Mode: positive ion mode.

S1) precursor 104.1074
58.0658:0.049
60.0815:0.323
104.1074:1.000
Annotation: Assigned ions: 60.0815 C3H10N+, 58.0658 C3H8N+. Choline, C[N+](C)(C)CCO; C5H14NO, [M]+. No standard was run. Likely class: Organonitrogen compounds. (p = 0.93). Observed at 10.6 min. Energy setting: 30.
Ranked candidates for C5H14NO [M]+: Choline, C[N+](C)(C)CCO, p=93%; not listed, p=7%

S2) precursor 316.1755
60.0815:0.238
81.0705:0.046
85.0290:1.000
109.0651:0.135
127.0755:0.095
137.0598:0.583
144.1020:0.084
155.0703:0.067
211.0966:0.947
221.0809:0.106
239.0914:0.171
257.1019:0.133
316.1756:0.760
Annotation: Fragments: 211.0966 C11H15O4+, 137.0598 C8H9O2+, 85.0290 C4H5O2+, 60.0815 C3H10N+. Level 3: CAR 8:2;O2 | C15H25NO6 | [M+H]+. Only the carbons, unsaturation and extra oxygens of the chain are known. Observed at 10.8 min. Energy setting: 30.

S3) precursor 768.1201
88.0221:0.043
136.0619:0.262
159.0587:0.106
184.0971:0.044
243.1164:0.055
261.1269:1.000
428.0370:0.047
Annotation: Diagnostic: 136.0619 protonated adenine. Putatively Coenzyme a (C21H36N7O16P3S, [M+H]+): CC(C)(COP(=O)(O)OP(=O)(O)OCC1OC(n2cnc3c(N)ncnc32)C(O)C1OP(=O)(O)O)C(O)C(=O)NCCC(=O)NCCS. Class: Purine nucleotides. Observed at 10.8 min. Energy setting: 30.

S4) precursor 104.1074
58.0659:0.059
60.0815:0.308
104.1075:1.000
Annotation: Fragments: 60.0815 C3H10N+, 58.0659 C3H8N+. Choline, C[N+](C)(C)CCO; C5H14NO, [M]+. No standard was run. Likely class: Organonitrogen compounds. (p = 0.93). Observed at 10.7 min. Energy setting: 30.
Ranked candidates for C5H14NO [M]+: Choline, C[N+](C)(C)CCO, p=93%; not listed, p=7%

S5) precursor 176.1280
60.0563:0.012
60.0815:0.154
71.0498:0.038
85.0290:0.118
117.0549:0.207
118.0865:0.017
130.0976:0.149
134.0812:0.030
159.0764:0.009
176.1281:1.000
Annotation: Ion formula C8H18NO3+; adduct and structure open. (p = 1.00). Observed at 10.7 min. Energy setting: 30.

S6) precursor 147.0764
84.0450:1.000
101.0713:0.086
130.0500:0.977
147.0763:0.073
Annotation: Fragments: 130.0500 C5H8NO3+, 101.0713 C4H9N2O+, 84.0450 C4H6NO+. Glutamine, NC(=O)CCC(N)C(=O)O; C5H10N2O3, [M+H]+. No standard was run. Likely class: Carboxylic acids and derivatives. (p = 0.91). Observed at 10.6 min. Energy setting: 30.
Ranked candidates for C5H10N2O3 [M+H]+: Glutamine, NC(=O)CCC(N)C(=O)O, p=91%; not listed, p=9%

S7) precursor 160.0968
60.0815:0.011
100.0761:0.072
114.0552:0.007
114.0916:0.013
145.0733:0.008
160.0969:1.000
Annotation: Fragments: 114.0916 C6H12NO+, 114.0552 C5H8NO2+, 100.0761 C5H10NO+, 60.0815 C3H10N+. Best ion formula, uncertain: C7H14NO3+. (p = 0.78). Observed at 10.8 min. Energy setting: 30.

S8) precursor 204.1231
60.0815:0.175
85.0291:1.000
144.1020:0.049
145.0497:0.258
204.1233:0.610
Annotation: Peaks explained: 145.0497 C6H9O4+, 144.1020 C7H14NO2+, 85.0291 C4H5O2+, 60.0815 C3H10N+. Ion formula C9H18NO4+; adduct and structure open. Likely class: Carboxylic acids and derivatives. (p = 1.00). Observed at 10.8 min. Energy setting: 30.

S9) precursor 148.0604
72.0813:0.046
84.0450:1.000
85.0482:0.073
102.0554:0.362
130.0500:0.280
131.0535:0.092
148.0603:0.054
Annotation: Peaks explained: 130.0500 C5H8NO3+, 102.0554 C4H8NO2+, 84.0450 C4H6NO+. glutamic acid, C5H9NO4, [M+H]+, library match (level 2). SMILES O=C(O)CCC(N)C(=O)O. Belongs to Organic acids and derivatives / Carboxylic acids and derivatives. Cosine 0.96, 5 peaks. Observed at 10.8 min. Energy setting: 30.

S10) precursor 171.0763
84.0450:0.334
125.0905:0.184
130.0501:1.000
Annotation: Fragment formulas: 130.0501 C5H8NO3+, 84.0450 C4H6NO+. Ion formula C7H11N2O3+; adduct and structure open. (p = 0.99). Observed at 10.8 min. Energy setting: 30.

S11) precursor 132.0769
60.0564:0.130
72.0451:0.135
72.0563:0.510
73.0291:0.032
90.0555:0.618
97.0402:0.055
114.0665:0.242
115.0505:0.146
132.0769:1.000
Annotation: Likely formula C4H9N3O2 ([M+H]+, ion C4H10N3O2+). Likely class: Organonitrogen compounds. (p = 1.00). Observed at 10.8 min. Energy setting: 30.
Ranked candidates for C4H9N3O2 [M+H]+: 3-Guanidinopropionic acid, NC(N)=NCCC(=O)O, p=18%; 3-(hydrazinylmethylideneamino)propanoic acid, NN=CNCCC(=O)O, p=7%; not listed, p=75%

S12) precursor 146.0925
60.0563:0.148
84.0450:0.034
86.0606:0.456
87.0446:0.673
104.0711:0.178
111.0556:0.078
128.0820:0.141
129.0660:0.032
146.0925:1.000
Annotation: Peaks explained: 129.0660 C5H9N2O2+, 128.0820 C5H10N3O+, 111.0556 C5H7N2O+, 104.0711 C4H10NO2+, 87.0446 C4H7O2+, 86.0606 C4H8NO+. [M+H]+, C5H11N3O2, N=C(N)NCCCC(=O)O, 4-guanidinobutanoic acid [level 2]. Class: Organic acids and derivatives / Carboxylic acids and derivatives. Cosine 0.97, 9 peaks. Observed at 10.8 min. Energy setting: 30.

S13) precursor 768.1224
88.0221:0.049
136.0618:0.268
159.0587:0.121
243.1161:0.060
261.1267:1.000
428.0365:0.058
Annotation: Peaks explained: 159.0587 C6H11N2OS+, 136.0618 C5H6N5+, 88.0221 C3H6NS+. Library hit: Coenzyme a; C21H36N7O16P3S; [M+H]+; Nc1ncnc2c1ncn2C1OC(COP(=O)(O)OP(=O)(O)OCC(C)(C)C(O)C(=O)NCCC(=O)NCCS)C(OP(=O)(O)O)C1O. Compound class: Purine nucleotides. Observed at 10.7 min. Energy setting: 30.

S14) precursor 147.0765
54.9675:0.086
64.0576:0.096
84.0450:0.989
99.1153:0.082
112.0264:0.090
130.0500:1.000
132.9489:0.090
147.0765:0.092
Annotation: Fragment formulas: 130.0500 C5H8NO3+, 84.0450 C4H6NO+. Likely formula C5H10N2O3 ([M+H]+, ion C5H11N2O3+). Likely class: Carboxylic acids and derivatives. (p = 0.94). Observed at 10.8 min. Energy setting: 30.
Ranked candidates for C5H10N2O3 [M+H]+: Glutamine, NC(=O)CCC(N)C(=O)O, p=46%; 2-(1-aminopropan-2-ylamino)-2-oxoacetic acid, CC(CN)NC(=O)C(=O)O, p=3%; not listed, p=51%

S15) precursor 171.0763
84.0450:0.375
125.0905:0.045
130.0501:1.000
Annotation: Peaks explained: 130.0501 C5H8NO3+, 84.0450 C4H6NO+. Ion formula C7H11N2O3+; adduct and structure open. (p = 0.99). Observed at 10.7 min. Energy setting: 30.

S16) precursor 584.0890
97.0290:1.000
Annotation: Ion formula C15H28N3O17P2+; adduct and structure open. Likely class: Pyrimidine nucleotides. (p = 0.97). Observed at 10.8 min. Energy setting: 30.

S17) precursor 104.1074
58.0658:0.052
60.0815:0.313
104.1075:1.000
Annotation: Assigned ions: 60.0815 C3H10N+, 58.0658 C3H8N+. Choline, C[N+](C)(C)CCO; C5H14NO, [M]+. No standard was run. Likely class: Organonitrogen compounds. (p = 0.93). Observed at 10.8 min. Energy setting: 30.
Ranked candidates for C5H14NO [M]+: Choline, C[N+](C)(C)CCO, p=93%; not listed, p=7%

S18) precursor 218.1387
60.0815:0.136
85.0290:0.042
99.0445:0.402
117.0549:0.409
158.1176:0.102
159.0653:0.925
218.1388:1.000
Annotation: Fragment formulas: 159.0653 C7H11O4+, 117.0549 C5H9O3+. Ion formula C10H20NO4+; adduct and structure open. (p = 1.00). Observed at 10.8 min. Energy setting: 30.

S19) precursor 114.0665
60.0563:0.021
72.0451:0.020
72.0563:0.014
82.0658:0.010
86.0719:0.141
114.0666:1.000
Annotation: Peaks explained: 86.0719 C3H8N3+, 72.0451 C3H6NO+. Ion formula C4H8N3O+; adduct and structure open. (p = 1.00). Observed at 10.8 min. Energy setting: 30.
Ranked candidates for C4H9N3O2 [M+H-H2O]+: 3-Guanidinopropionic acid, NC(N)=NCCC(=O)O, p=30%; Creatine, CN(CC(=O)O)C(=N)N, p=8%; not listed, p=62%

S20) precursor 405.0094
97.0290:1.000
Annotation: Putatively Uridine 5'-diphosphate (C9H14N2O12P2, [M+H]+): O=c1ccn(C2OC(COP(=O)(O)OP(=O)(O)O)C(O)C2O)c(=O)[nH]1. Compound class: Nucleosides, nucleotides, and analogues > Pyrimidine nucleotides. Observed at 10.6 min. Energy setting: 30.

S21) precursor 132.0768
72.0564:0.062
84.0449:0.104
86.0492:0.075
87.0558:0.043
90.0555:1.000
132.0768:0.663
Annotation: Fragment formulas: 90.0555 C3H8NO2+, 87.0558 C3H7N2O+. Creatine, C4H9N3O2, [M+H]+, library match (level 2). SMILES CN(CC(=O)O)C(=N)N. Belongs to Organic acids and derivatives / Carboxylic acids and derivatives. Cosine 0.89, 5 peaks. Observed at 10.7 min. Energy setting: 30.

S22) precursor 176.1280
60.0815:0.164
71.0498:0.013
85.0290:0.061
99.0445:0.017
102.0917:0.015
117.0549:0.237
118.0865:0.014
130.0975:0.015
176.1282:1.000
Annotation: Ion formula C8H18NO3+; adduct and structure open. (p = 1.00). Observed at 10.8 min. Energy setting: 30.

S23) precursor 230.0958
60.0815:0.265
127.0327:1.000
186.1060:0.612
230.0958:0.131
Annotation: Main product ions: 186.1060 C8H16N3S+, 127.0327 C5H7N2S+, 60.0815 C3H10N+. Ion formula C9H16N3O2S+; adduct and structure open. Likely class: Carboxylic acids and derivatives. (p = 1.00). Observed at 10.6 min. Energy setting: 30.

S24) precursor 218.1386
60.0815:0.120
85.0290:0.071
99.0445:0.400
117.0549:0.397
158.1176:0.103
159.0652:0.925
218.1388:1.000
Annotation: Fragments: 159.0652 C7H11O4+, 117.0549 C5H9O3+, 99.0445 C5H7O2+. Likely formula C10H20NO4 ([M]+, ion C10H20NO4+). (p = 0.82). Observed at 10.7 min. Energy setting: 30.

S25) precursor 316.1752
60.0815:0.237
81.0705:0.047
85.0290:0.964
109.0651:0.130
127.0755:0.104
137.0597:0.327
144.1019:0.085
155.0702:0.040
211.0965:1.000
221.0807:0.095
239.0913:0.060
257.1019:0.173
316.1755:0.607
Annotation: Fragments: 257.1019 C12H17O6+, 211.0965 C11H15O4+, 137.0597 C8H9O2+, 109.0651 C7H9O+, 85.0290 C4H5O2+, 60.0815 C3H10N+. acylcarnitine; CAR 8:2;O2; C15H25NO6; [M+H]+. Observed at 10.7 min. Energy setting: 30.

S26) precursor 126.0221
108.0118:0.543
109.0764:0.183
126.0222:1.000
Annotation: Taurine, NCCS(=O)(=O)O; C2H7NO3S, [M+H]+. No standard was run. Likely class: Organic sulfonic acids and derivatives. (p = 0.94). Observed at 10.8 min. Energy setting: 30.
Ranked candidates for C2H7NO3S [M+H]+: Taurine, NCCS(=O)(=O)O, p=94%; not listed, p=6%

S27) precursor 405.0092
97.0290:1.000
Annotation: Uridine 5'-diphosphate, C9H14N2O12P2, [M+H]+, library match (level 2). SMILES C1(COP(=O)(O)OP(=O)(O)O)OC(n2ccc(=O)[nH]c2=O)C(O)C1O. Compound class: Nucleosides, nucleotides, and analogues > Pyrimidine nucleotides. Observed at 10.8 min. Energy setting: 30.

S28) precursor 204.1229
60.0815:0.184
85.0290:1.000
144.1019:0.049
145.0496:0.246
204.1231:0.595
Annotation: Fragments: 145.0496 C6H9O4+, 85.0290 C4H5O2+, 60.0815 C3H10N+. Ion formula C9H18NO4+; adduct and structure open. Likely class: Carboxylic acids and derivatives. (p = 1.00). Observed at 10.7 min. Energy setting: 30.

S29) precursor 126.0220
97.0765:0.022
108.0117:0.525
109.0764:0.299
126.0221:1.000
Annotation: Taurine, NCCS(=O)(=O)O; C2H7NO3S, [M+H]+. No standard was run. Likely class: Organic sulfonic acids and derivatives. (p = 0.94). Observed at 10.7 min. Energy setting: 30.
Ranked candidates for C2H7NO3S [M+H]+: Taurine, NCCS(=O)(=O)O, p=94%; not listed, p=6%

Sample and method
Organism or sample type: Mus musculus
MS platform: Thermo Q Exactive HF-X Orbitrap
Sample metadata: genotype: wild type; method: HILIC positive mode; extract: acetonitrile/methanol/water 4/4/2; material: Liver; treatment: fed (control); chromatography: HILIC; Merck ZIC-HILIC (2.1x100 mm, 3.5 μm)
Data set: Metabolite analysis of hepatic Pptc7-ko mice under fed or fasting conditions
